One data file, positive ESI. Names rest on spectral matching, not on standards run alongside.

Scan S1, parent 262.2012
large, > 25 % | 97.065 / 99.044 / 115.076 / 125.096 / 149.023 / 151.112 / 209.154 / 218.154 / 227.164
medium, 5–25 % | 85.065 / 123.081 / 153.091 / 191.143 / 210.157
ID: Likely formula C13H24O4 ([M+NH4]+, ion C13H28NO4+). Observed at 2.6 min.
Peak formulas, by exact mass: 85.065 C5H9O+; 97.065 C6H9O+; 99.044 C5H7O2+; 115.076 C6H11O2+; 151.112 C10H15O+; 191.143 C13H19O+; 209.154 C13H21O2+; 227.164 C13H23O3+

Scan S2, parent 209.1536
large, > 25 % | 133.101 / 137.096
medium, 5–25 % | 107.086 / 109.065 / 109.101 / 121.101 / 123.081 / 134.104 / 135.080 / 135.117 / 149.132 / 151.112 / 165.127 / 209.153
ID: Ion formula C13H21O2+; adduct and structure open. Observed at 2.6 min.
Peak formulas, by exact mass: 107.086 C8H11+; 109.065 C7H9O+; 109.101 C8H13+; 133.101 C10H13+; 135.117 C10H15+; 137.096 C9H13O+; 149.132 C11H17+; 151.112 C10H15O+; 165.127 C11H17O+; 209.153 C13H21O2+ (precursor)

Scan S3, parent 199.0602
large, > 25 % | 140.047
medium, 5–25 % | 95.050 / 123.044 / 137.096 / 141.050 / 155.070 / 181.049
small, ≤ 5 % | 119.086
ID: Putatively Syringic acid (C9H10O5, [M+H]+): COc1cc(C(=O)O)cc(OC)c1O. Belongs to Benzenoids / Benzene and substituted derivatives. Observed at 2.6 min.
Peak formulas, by exact mass: 95.050 C6H7O+; 123.044 C7H7O2+; 140.047 C7H8O3+•; 155.070 C8H11O3+; 181.049 C9H9O4+

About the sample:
Listed for the study as a whole: Homo sapiens, environmental samples
Acquired on: Orbitrap (Q-Exactive)
Study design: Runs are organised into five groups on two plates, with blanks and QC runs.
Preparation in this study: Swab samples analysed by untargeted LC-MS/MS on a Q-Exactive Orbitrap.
Sample metadata: material: swab
Accession: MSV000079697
